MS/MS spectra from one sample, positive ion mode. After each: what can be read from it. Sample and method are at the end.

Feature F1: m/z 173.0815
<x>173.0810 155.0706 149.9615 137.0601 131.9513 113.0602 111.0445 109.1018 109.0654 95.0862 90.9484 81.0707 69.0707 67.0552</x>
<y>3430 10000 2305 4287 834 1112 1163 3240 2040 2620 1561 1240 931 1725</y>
<assignment>"C8H13O4+ precursor" "C8H11O3+ (loss of H2O)" "" "C8H9O2+ (loss of 2 H2O)" "" "C6H9O2+ (loss of C2H4O2)" "C6H7O2+ (loss of C2H6O2)" "" "C7H9O+ (loss of CH2O2 + H2O)" "C7H11+ (loss of CH2O4)" "" "C6H9+ (loss of C2H4O4)" "C5H9+ (loss of C3H4O4)" "C5H7+ (loss of C3H6O4)"</assignment>
ID: Ion formula C8H13O4+; adduct and structure open. May be an in-source fragment. Estimated probability 0.93. Eluted at 401 s.

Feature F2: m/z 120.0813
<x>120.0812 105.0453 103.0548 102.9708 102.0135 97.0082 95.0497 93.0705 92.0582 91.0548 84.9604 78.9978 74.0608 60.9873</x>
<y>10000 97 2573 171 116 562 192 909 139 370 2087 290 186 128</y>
<assignment>"C8H10N+ precursor" "" "C8H7+ (loss of NH3)" "" "" "" "" "C7H9+ (loss of HCN)" "" "C7H7+ (loss of CH3N)" "" "" "" ""</assignment>
ID: Ion formula C8H10N+; adduct and structure open. Estimated probability 0.93. Eluted at 419 s.

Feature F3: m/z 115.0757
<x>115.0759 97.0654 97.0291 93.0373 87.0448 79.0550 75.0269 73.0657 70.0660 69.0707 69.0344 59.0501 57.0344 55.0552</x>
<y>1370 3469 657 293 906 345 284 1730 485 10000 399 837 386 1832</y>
<assignment>"C6H11O2+ precursor" "C6H9O+ (loss of H2O)" "" "" "C4H7O2+ (loss of C2H4)" "C6H7+ (loss of 2 H2O)" "" "C4H9O+ (loss of C2H2O)" "" "C5H9+ (loss of CH2O2)" "C4H5O+ (loss of C2H6O)" "C3H7O+ (loss of C3H4O)" "" "C4H7+ (loss of C2H4O2)"</assignment>
ID: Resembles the [M+H]+ spectrum of Mevalolactone (CC1(O)CCOC(=O)C1, m/z 131.0703); the precursor differs by -O. Formula C6H10O2, [M+H]+. Probably one oxygen fewer (a deoxy form); the site is not known. The scaffold is a hypothesis. Eluted at 423 s.

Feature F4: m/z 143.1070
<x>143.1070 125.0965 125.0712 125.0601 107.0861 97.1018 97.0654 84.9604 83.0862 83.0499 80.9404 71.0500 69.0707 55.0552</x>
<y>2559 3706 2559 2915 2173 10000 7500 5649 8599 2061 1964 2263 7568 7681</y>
<assignment>"C8H15O2+ precursor" "C8H13O+ (loss of H2O)" "" "" "C8H11+ (loss of 2 H2O)" "C7H13+ (loss of CH2O2)" "C6H9O+ (loss of C2H6O)" "" "C6H11+ (loss of C2H4O2)" "C5H7O+ (loss of C3H8O)" "" "C4H7O+ (loss of C4H8O)" "C5H9+ (loss of C3H6O2)" "C4H7+ (loss of C4H8O2)"</assignment>
ID: Ion C8H15O2+, likely [M+H]+ of C8H14O2; structure open. Estimated probability 0.84. Eluted at 425 s.

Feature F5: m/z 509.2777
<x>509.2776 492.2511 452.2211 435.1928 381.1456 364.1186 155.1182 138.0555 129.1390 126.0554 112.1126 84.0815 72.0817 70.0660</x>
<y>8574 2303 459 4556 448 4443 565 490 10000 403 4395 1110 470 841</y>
<assignment>"C28H37N4O5+ precursor" "C28H34N3O5+ (loss of NH3)" "C25H30N3O5+ (loss of C3H7N)" "C25H27N2O5+ (loss of C3H10N2)" "C21H21N2O5+ (loss of C7H16N2)" "C21H18NO5+ (loss of C7H19N3)" "C8H15N2O+" "C7H8NO2+" "C7H17N2+" "C6H8NO2+" "C7H14N+" "C5H10N+" "C4H10N+" "C4H8N+"</assignment>
ID: Ion C28H37N4O5+, likely [M+H]+ of C28H36N4O5; structure open. Estimated probability 0.96. Eluted at 434 s.

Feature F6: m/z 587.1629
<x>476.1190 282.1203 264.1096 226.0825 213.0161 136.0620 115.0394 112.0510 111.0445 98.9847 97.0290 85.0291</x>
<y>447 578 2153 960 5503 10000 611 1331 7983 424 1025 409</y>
<assignment>"" "" "" "" "" "" "C5H7O3+" "C4H6N3O+" "C6H7O2+" "H4O4P+" "C5H5O2+" "C4H5O2+"</assignment>
ID: Ion C20H28N8O11P+, likely [M+H]+ of C20H27N8O11P; structure open. Estimated probability 0.89. Eluted at 446 s.

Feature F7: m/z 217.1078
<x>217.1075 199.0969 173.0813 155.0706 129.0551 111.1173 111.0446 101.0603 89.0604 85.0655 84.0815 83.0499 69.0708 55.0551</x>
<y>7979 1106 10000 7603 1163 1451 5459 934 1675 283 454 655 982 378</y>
<assignment>"C10H17O5+ precursor" "C10H15O4+ (loss of H2O)" "C8H13O4+ (loss of C2H4O)" "C8H11O3+ (loss of C2H6O2)" "C6H9O3+ (loss of C4H8O2)" "C8H15+ (loss of C2H2O5)" "C6H7O2+ (loss of C4H10O3)" "C5H9O2+ (loss of C5H8O3)" "C4H9O2+ (loss of C6H8O3)" "" "" "C5H7O+ (loss of C5H10O4)" "C5H9+ (loss of C5H8O5)" ""</assignment>
ID: Ion formula C10H17O5+; adduct and structure open. Estimated probability 0.93. Eluted at 450 s.

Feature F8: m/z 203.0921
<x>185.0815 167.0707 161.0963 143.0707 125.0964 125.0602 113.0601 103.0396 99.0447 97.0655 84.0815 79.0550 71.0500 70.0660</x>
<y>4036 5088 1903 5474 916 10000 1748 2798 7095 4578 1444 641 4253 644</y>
<assignment>"C9H13O4+ (loss of H2O)" "C9H11O3+ (loss of 2 H2O)" "" "C7H11O3+ (loss of C2H4O2)" "C8H13O+ (loss of CH2O4)" "C7H9O2+ (loss of C2H6O3)" "C6H9O2+ (loss of C3H6O3)" "C4H7O3+ (loss of C5H8O2)" "C5H7O2+ (loss of C4H8O3)" "C6H9O+ (loss of C3H6O4)" "" "C6H7+ (loss of C3H8O5)" "C4H7O+ (loss of C5H8O4)" ""</assignment>
ID: The ion is best explained as C9H15O5+. Eluted at 454 s.

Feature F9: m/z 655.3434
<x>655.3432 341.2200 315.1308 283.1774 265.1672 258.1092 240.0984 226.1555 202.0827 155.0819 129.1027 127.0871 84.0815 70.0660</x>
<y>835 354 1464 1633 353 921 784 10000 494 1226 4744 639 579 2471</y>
<assignment>"C28H47N8O10+ precursor" "" "" "" "" "C10H16N3O5+" "C10H14N3O4+" "C11H20N3O2+" "C7H12N3O4+" "C7H11N2O2+" "C6H13N2O+" "C6H11N2O+" "C5H10N+" "C4H8N+"</assignment>
ID: Ion C28H47N8O10+, likely [M+H]+ of C28H46N8O10; structure open. Class: Polypeptides. Estimated probability 0.93. Eluted at 455 s.
Candidates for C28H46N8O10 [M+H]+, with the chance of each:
- CC(=O)NC(C)C(=O)NC(CO)C(=O)NCC(=O)NCC(=O)N1CCCC1C(=O)NC(CCCCN)C(=O)N1CCCC1C(=O)O (in silico) 0.20
- something else 0.80

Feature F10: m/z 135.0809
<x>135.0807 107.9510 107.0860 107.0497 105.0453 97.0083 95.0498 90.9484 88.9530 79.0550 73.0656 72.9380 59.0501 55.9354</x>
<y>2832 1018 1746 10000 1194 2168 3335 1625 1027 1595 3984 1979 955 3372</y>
<assignment>"C9H11O+ precursor" "" "C8H11+ (loss of CO)" "C7H7O+ (loss of C2H4)" "" "" "C6H7O+ (loss of C3H4)" "" "" "C6H7+ (loss of C3H4O)" "" "" "C3H7O+ (loss of C6H4)" ""</assignment>
ID: Ion formula C9H11O+; adduct and structure open. Estimated probability 1.00. Eluted at 456 s.

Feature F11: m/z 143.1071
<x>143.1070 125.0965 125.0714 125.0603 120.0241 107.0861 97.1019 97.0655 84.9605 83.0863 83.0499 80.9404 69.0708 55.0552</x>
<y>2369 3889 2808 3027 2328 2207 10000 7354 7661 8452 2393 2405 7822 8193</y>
<assignment>"C8H15O2+ precursor" "C8H13O+ (loss of H2O)" "" "" "" "C8H11+ (loss of 2 H2O)" "C7H13+ (loss of CH2O2)" "C6H9O+ (loss of C2H6O)" "" "C6H11+ (loss of C2H4O2)" "C5H7O+ (loss of C3H8O)" "" "C5H9+ (loss of C3H6O2)" "C4H7+ (loss of C4H8O2)"</assignment>
ID: Ion C8H15O2+, likely [M+H]+ of C8H14O2; structure open. Estimated probability 0.83. Eluted at 457 s.

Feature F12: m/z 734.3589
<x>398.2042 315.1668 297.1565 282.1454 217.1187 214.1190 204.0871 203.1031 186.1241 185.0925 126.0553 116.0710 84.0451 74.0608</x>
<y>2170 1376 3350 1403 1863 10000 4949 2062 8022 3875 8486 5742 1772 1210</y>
<assignment>"" "" "" "C13H20N3O4+" "C9H17N2O4+" "C9H16N3O3+" "C8H14NO5+" "C8H15N2O4+" "C8H16N3O2+" "C8H13N2O3+" "C6H8NO2+" "C5H10NO2+" "C4H6NO+" "C3H8NO+"</assignment>
ID: Ion C30H52N7O14+, likely [M+H]+ of C30H51N7O14; structure open. Class: Carboxylic acids and derivatives. Estimated probability 0.93. Eluted at 459 s.

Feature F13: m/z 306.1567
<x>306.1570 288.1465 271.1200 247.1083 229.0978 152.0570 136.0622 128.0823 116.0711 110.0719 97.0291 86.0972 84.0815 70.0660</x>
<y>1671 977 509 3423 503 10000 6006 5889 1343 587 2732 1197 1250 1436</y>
<assignment>"C14H20N5O3+ precursor" "C14H18N5O2+ (loss of H2O)" "C14H15N4O2+ (loss of H2O + NH3)" "C13H15N2O3+ (loss of CH5N3)" "C13H13N2O2+ (loss of CH7N3O)" "C5H6N5O+ (loss of C9H14O2)" "C5H6N5+ (loss of C9H14O3)" "C5H10N3O+ (loss of C9H10N2O2)" "C5H10NO2+ (loss of C9H10N4O)" "C5H8N3+ (loss of C9H12N2O3)" "C5H5O2+" "C5H12N+" "C5H10N+" "C4H8N+"</assignment>
ID: Ion C14H20N5O3+, likely [M+H]+ of C14H19N5O3; structure open. Estimated probability 0.72. Eluted at 460 s.

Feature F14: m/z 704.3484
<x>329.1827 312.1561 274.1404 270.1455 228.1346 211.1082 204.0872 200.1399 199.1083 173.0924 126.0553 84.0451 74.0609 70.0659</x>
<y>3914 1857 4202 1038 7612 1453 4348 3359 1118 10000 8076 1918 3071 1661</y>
<assignment>"" "C14H22N3O5+" "C11H20N3O5+" "C12H20N3O4+" "C10H18N3O3+" "C10H15N2O3+" "C8H14NO5+" "C9H18N3O2+" "C9H15N2O3+" "C7H13N2O3+" "C6H8NO2+" "C4H6NO+" "C3H8NO+" "C4H8N+"</assignment>
ID: Ion C29H50N7O13+, likely [M+H]+ of C29H49N7O13; structure open. Estimated probability 0.93. Eluted at 461 s.

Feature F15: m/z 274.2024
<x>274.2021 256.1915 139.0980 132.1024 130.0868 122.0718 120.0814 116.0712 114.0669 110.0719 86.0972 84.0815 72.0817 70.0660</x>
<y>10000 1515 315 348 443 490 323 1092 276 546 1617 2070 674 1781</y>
<assignment>"C14H28NO4+ precursor" "C14H26NO3+ (loss of H2O)" "" "C6H14NO2+ (loss of C8H14O2)" "C6H12NO2+ (loss of C8H16O2)" "" "C8H10N+ (loss of C6H18O4)" "C5H10NO2+ (loss of C9H18O2)" "" "" "C5H12N+ (loss of C9H16O4)" "C5H10N+ (loss of C9H18O4)" "C4H10N+" "C4H8N+"</assignment>
ID: Ion C14H28NO4+, likely [M+H]+ of C14H27NO4; structure open. Estimated probability 0.81. Eluted at 469 s.
Candidates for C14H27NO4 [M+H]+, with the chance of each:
- 2-(nonylamino)pentanedioic acid, CCCCCCCCCNC(CCC(=O)O)C(=O)O 0.11
- something else 0.89

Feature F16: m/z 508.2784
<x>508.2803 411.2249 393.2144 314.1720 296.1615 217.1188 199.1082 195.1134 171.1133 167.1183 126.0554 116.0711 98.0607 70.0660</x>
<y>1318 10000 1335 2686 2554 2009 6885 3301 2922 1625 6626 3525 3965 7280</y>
<assignment>"C24H38N5O7+ precursor" "C19H31N4O6+ (loss of C5H7NO)" "C19H29N4O5+ (loss of C5H9NO2)" "C14H24N3O5+ (loss of C10H14N2O2)" "C14H22N3O4+" "C9H17N2O4+" "C9H15N2O3+" "C10H15N2O2+" "C8H15N2O2+" "C9H15N2O+" "C6H8NO2+" "C5H10NO2+" "C5H8NO+" "C4H8N+"</assignment>
ID: Ion C24H38N5O7+, likely [M+H]+ of C24H37N5O7; structure open. Estimated probability 0.99. Eluted at 469 s.
Candidates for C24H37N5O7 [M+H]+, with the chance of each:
- CC(O)C(NC(=O)C1CCCN1C(=O)C1CCCN1C(=O)C1CCCN1)C(=O)N1CCCC1C(=O)O (in silico) 0.13
- CC(O)C(NC(=O)C1CCCN1C(=O)C1CCCN1)C(=O)N1CCCC1C(=O)N1CCCC1C(=O)O 0.10
- something else 0.77

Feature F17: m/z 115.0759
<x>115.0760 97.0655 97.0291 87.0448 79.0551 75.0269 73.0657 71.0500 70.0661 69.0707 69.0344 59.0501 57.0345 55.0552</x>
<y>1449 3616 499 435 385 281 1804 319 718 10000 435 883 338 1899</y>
<assignment>"C6H11O2+ precursor" "C6H9O+ (loss of H2O)" "" "C4H7O2+ (loss of C2H4)" "C6H7+ (loss of 2 H2O)" "" "C4H9O+ (loss of C2H2O)" "C4H7O+ (loss of C2H4O)" "" "C5H9+ (loss of CH2O2)" "C4H5O+ (loss of C2H6O)" "C3H7O+ (loss of C3H4O)" "" "C4H7+ (loss of C2H4O2)"</assignment>
ID: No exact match. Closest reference: Mevalolactone, CC1(O)CCOC(=O)C1 ([M+H]+ 131.0703), shifted by -15.9949 (-O). Formula C6H10O2, [M+H]+. Likely change: one oxygen fewer (a deoxy form). The formula is firmer than the structure. Eluted at 471 s.

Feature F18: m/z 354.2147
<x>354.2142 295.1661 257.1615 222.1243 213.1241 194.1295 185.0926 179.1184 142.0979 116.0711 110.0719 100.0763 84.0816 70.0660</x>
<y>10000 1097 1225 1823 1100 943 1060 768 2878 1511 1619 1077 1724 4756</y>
<assignment>"C16H28N5O4+ precursor" "C15H23N2O4+ (loss of CH5N3)" "C11H21N4O3+ (loss of C5H7NO)" "C11H16N3O2+ (loss of C5H12N2O2)" "C10H17N2O3+ (loss of C6H11N3O)" "C10H16N3O+ (loss of C6H12N2O3)" "C8H13N2O3+ (loss of C8H15N3O)" "C10H15N2O+ (loss of C6H13N3O3)" "C6H12N3O+" "C5H10NO2+" "C5H8N3+" "C5H10NO+" "C5H10N+" "C4H8N+"</assignment>
ID: Ion C16H28N5O4+, likely [M+H]+ of C16H27N5O4; structure open. Estimated probability 0.98. Eluted at 473 s.

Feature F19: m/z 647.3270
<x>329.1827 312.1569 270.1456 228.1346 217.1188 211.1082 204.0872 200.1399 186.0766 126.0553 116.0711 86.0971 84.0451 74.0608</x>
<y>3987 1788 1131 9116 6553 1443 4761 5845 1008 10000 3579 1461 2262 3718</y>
<assignment>"" "C14H22N3O5+" "C12H20N3O4+" "C10H18N3O3+" "C9H17N2O4+" "C10H15N2O3+" "C8H14NO5+" "C9H18N3O2+" "C8H12NO4+" "C6H8NO2+" "C5H10NO2+" "C5H12N+" "C4H6NO+" "C3H8NO+"</assignment>
ID: Ion formula C27H47N6O12+; adduct and structure open. Class: Carboxylic acids and derivatives. Estimated probability 1.00. Eluted at 479 s.

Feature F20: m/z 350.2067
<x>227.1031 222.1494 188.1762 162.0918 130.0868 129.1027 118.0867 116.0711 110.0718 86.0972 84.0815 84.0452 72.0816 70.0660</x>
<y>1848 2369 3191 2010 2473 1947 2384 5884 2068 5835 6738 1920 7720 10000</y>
<assignment>"C10H15N2O4+ (loss of C8H13N)" "C13H20NO2+ (loss of C5H8N2O2)" "C9H22N3O+ (loss of C9H6O3)" "C10H12NO+ (loss of C8H16N2O3)" "C6H12NO2+" "C6H13N2O+" "C5H12NO2+" "C5H10NO2+" "C5H8N3+" "C5H12N+" "C5H10N+" "C4H6NO+" "C4H10N+" "C4H8N+"</assignment>
ID: Ion C18H28N3O4+, likely [M+H]+ of C18H27N3O4; structure open. Estimated probability 0.92. Eluted at 482 s.
Candidates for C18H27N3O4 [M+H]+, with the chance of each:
- CC(=O)NCCCNCCCCNC(=O)C=Cc1ccc(O)c(O)c1 (in silico) 0.13
- something else 0.87

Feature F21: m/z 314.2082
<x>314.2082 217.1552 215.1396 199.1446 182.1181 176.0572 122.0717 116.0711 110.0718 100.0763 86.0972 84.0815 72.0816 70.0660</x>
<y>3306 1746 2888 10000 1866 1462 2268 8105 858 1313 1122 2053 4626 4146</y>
<assignment>"C15H28N3O4+ precursor" "C10H21N2O3+ (loss of C5H7NO)" "C10H19N2O3+ (loss of C5H9NO)" "C10H19N2O2+ (loss of C5H9NO2)" "C10H16NO2+ (loss of C5H12N2O2)" "" "C6H8N3+ (loss of C9H20O4)" "C5H10NO2+ (loss of C10H18N2O2)" "C5H8N3+" "C5H10NO+" "C5H12N+" "C5H10N+" "C4H10N+" "C4H8N+"</assignment>
ID: Ion C15H28N3O4+, likely [M+H]+ of C15H27N3O4; structure open. Estimated probability 0.98. Eluted at 482 s.

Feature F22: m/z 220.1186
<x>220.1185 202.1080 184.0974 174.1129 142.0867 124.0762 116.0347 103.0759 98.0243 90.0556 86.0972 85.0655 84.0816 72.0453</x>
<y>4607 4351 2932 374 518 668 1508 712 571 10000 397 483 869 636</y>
<assignment>"C9H18NO5+ precursor" "C9H16NO4+ (loss of H2O)" "C9H14NO3+ (loss of 2 H2O)" "C8H16NO3+ (loss of CH2O2)" "C7H12NO2+ (loss of C2H6O3)" "C7H10NO+ (loss of C2H8O4)" "C4H6NO3+ (loss of C5H12O2)" "C5H11O2+ (loss of C4H7NO3)" "C4H4NO2+ (loss of C5H14O3)" "C3H8NO2+ (loss of C6H10O3)" "C5H12N+ (loss of C4H6O5)" "C5H9O+ (loss of C4H9NO4)" "" "C3H6NO+ (loss of C6H12O4)"</assignment>
ID: pantothenic acid, C9H17NO5, [M+H]+, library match (level 2). SMILES CC(C)(CO)C(O)C(=O)NCCC(=O)O Stereochemistry is not determined. Eluted at 485 s.

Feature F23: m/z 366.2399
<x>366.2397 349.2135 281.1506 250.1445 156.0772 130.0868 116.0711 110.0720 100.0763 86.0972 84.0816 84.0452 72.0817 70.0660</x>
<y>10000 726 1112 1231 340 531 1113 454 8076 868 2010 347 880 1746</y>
<assignment>"C19H32N3O4+ precursor" "C19H29N2O4+ (loss of NH3)" "C14H21N2O4+ (loss of C5H11N)" "C14H20NO3+ (loss of C5H12N2O)" "C6H10N3O2+" "C6H12NO2+" "C5H10NO2+" "C5H8N3+" "C5H10NO+" "C5H12N+" "C5H10N+" "C4H6NO+" "C4H10N+" "C4H8N+"</assignment>
ID: Ion C19H32N3O4+, likely [M+H]+ of C19H31N3O4; structure open. Estimated probability 0.83. Eluted at 488 s.
Candidates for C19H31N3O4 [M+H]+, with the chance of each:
- COc1cc(CCC(=O)NCCCCNCCCNC(C)=O)ccc1O (in silico) 0.21
- something else 0.79

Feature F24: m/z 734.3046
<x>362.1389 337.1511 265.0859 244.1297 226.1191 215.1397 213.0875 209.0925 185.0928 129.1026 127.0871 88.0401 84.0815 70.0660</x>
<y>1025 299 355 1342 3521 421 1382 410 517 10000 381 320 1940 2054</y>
<assignment>"" "" "" "C10H18N3O4+" "C10H16N3O3+" "C10H19N2O3+" "C9H13N2O4+" "C10H13N2O3+" "C8H13N2O3+" "C6H13N2O+" "" "" "C5H10N+" "C4H8N+"</assignment>
ID: Ion formula C29H48N7O13S+; adduct and structure open. Estimated probability 0.95. Eluted at 488 s.

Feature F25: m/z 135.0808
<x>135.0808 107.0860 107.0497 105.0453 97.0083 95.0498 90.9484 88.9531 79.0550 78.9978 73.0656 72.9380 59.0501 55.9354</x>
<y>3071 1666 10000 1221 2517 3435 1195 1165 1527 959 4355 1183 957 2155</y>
<assignment>"C9H11O+ precursor" "C8H11+ (loss of CO)" "C7H7O+ (loss of C2H4)" "" "" "C6H7O+ (loss of C3H4)" "" "" "C6H7+ (loss of C3H4O)" "" "" "" "C3H7O+ (loss of C6H4)" ""</assignment>
ID: Ion formula C9H11O+; adduct and structure open. Estimated probability 1.00. Eluted at 488 s.

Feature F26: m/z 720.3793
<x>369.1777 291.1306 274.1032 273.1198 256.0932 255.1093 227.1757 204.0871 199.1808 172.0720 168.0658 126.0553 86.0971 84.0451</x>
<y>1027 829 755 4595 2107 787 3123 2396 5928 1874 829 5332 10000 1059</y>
<assignment>"" "C10H19N4O6+" "" "" "C10H14N3O5+" "" "C12H23N2O2+" "C8H14NO5+" "C11H23N2O+" "C6H10N3O3+" "C8H10NO3+" "C6H8NO2+" "C5H12N+" "C4H6NO+"</assignment>
ID: Ion C30H54N7O13+, likely [M+H]+ of C30H53N7O13; structure open. Class: Polypeptides. Estimated probability 0.93. Eluted at 488 s.

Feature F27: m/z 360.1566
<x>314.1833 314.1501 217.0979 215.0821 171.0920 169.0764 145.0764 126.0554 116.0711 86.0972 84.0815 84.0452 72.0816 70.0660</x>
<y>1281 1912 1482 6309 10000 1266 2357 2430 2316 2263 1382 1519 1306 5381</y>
<assignment>"" "C17H20N3O3+ (loss of CH2O2)" "C12H13N2O2+ (loss of C6H9NO3)" "C12H11N2O2+ (loss of C6H11NO3)" "C11H11N2+ (loss of C7H11NO5)" "C11H9N2+ (loss of C7H13NO5)" "C9H9N2+" "C6H8NO2+" "C5H10NO2+" "C5H12N+" "C5H10N+" "C4H6NO+" "C4H10N+" "C4H8N+"</assignment>
ID: Ion C18H22N3O5+, likely [M+H]+ of C18H21N3O5; structure open. Estimated probability 0.90. Eluted at 490 s.
Candidates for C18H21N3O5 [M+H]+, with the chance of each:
- CC(C)C(NC(=O)C1Cc2c([nH]c3ccccc23)C(C(=O)O)N1)C(=O)O (in silico) 0.10
- something else 0.90

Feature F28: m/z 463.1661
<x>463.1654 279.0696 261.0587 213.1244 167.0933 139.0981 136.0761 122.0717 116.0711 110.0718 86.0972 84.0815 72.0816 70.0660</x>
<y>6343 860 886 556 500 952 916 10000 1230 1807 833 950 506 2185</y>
<assignment>"C19H21F2N8O4+ precursor" "" "C12H7F2N4O+" "" "C7H11N4O+" "C6H11N4+" "C8H10NO+" "C6H8N3+" "C5H10NO2+" "C5H8N3+" "C5H12N+" "C5H10N+" "C4H10N+" "C4H8N+"</assignment>
ID: Formula C19H20F2N8O4 ([M+H]+), rings plus double bonds: 13. No structure assigned. Eluted at 493 s.

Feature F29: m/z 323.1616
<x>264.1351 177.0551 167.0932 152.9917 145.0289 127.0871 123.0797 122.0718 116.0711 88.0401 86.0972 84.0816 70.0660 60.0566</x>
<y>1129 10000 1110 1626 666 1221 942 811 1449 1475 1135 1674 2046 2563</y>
<assignment>"" "C10H9O3+ (loss of C6H14N2O2)" "" "" "C9H5O2+ (loss of C7H18N2O3)" "C6H11N2O+ (loss of C10H12O4)" "" "" "C5H10NO2+" "C3H6NO2+" "C5H12N+" "C5H10N+" "C4H8N+" ""</assignment>
ID: Ion C16H23N2O5+, likely [M+H]+ of C16H22N2O5; structure open. Estimated probability 0.96. Eluted at 493 s.

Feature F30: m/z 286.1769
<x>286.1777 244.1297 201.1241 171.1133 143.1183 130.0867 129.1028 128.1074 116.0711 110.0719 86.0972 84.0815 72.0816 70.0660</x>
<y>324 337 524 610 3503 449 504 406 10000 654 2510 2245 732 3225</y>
<assignment>"C13H24N3O4+ precursor" "" "C9H17N2O3+ (loss of C4H7NO)" "C8H15N2O2+ (loss of C5H9NO2)" "C7H15N2O+ (loss of C6H9NO3)" "C6H12NO2+ (loss of C7H12N2O2)" "C6H13N2O+ (loss of C7H11NO3)" "C7H14NO+ (loss of C6H10N2O3)" "C5H10NO2+ (loss of C8H14N2O2)" "C5H8N3+ (loss of C8H16O4)" "C5H12N+" "C5H10N+" "C4H10N+" "C4H8N+"</assignment>
ID: Ion C13H24N3O4+, likely [M+H]+ of C13H23N3O4; structure open. Estimated probability 0.98. Eluted at 496 s.
Candidates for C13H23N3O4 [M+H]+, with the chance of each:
- Gly-Ile-Pro, CCC(C)C(NC(=O)CN)C(=O)N1CCCC1C(=O)O 0.33
- CC(C)CC(N)C(=O)NCC(=O)N1CCCC1C(=O)O 0.04
- Gly-Leu-Pro, CC(C)CC(NC(=O)CN)C(=O)N1CCCC1C(=O)O 0.04
- something else 0.59

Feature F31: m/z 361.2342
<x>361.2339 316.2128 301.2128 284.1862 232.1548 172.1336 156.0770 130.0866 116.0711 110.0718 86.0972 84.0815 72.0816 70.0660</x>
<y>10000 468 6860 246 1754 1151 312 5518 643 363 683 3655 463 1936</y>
<assignment>"C17H33N2O6+ precursor" "C16H30NO5+ (loss of CH3NO)" "C15H29N2O4+ (loss of C2H4O2)" "" "C11H22NO4+ (loss of C6H11NO2)" "C9H18NO2+ (loss of C8H15NO4)" "" "C6H12NO2+" "C5H10NO2+" "" "C5H12N+" "C5H10N+" "C4H10N+" "C4H8N+"</assignment>
ID: Ion C17H33N2O6+, likely [M+H]+ of C17H32N2O6; structure open. Estimated probability 0.78. Eluted at 496 s.

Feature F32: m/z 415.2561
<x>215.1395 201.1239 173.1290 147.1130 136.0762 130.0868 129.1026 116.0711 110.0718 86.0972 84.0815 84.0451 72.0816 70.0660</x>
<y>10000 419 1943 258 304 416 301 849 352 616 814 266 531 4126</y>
<assignment>"C10H19N2O3+" "C9H17N2O3+" "C8H17N2O2+" "" "" "C6H12NO2+" "" "C5H10NO2+" "" "C5H12N+" "C5H10N+" "" "C4H10N+" "C4H8N+"</assignment>
ID: Ion C19H35N4O6+, likely [M+H]+ of C19H34N4O6; structure open. Estimated probability 0.98. Eluted at 498 s.
Candidates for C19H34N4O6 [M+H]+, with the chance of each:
- CCC(C)C(NC(=O)C(N)CO)C(=O)N1CCCC1C(=O)NC(C(=O)O)C(C)C (in silico) 0.08
- CC(C)CC(NC(=O)C(N)CO)C(=O)N1CCCC1C(=O)NC(C(=O)O)C(C)C (in silico) 0.04
- something else 0.88

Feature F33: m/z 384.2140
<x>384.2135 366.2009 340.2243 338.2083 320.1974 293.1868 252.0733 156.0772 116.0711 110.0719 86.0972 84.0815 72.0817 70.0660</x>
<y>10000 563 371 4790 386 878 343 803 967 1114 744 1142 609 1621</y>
<assignment>"C18H30N3O6+ precursor" "" "C17H30N3O4+ (loss of CO2)" "C17H28N3O4+ (loss of CH2O2)" "C17H26N3O3+ (loss of CH2O2 + H2O)" "C16H25N2O3+ (loss of C2H5NO3)" "" "C6H10N3O2+" "C5H10NO2+" "C5H8N3+" "C5H12N+" "C5H10N+" "C4H10N+" "C4H8N+"</assignment>
ID: Ion C18H30N3O6+, likely [M+H]+ of C18H29N3O6; structure open. Estimated probability 0.74. Eluted at 501 s.
Candidates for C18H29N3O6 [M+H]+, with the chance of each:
- CCCNC(=O)C1OC1C(=O)NC(C(=O)N1CCCC1C(=O)O)C(C)CC 0.19
- something else 0.81

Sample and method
Sample origin: Mus musculus
Mass spectrometer: Q-Exactive
Preparation in this study: Fecal samples; nanoLC (EASY nLC-1000) with C18 pre-column and 15 cm self-packed column, 0.1% formic acid/80% acetonitrile gradient; Q-Exactive, data-dependent Top 10, HCD NCE 30.
Study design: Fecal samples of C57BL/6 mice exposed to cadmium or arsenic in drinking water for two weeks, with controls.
Method: nanoLC Q-Exactive positive DDA
Medium: drinking water
Strain: C57BL/6
Material: feces
Time: 2 weeks exposure
Study: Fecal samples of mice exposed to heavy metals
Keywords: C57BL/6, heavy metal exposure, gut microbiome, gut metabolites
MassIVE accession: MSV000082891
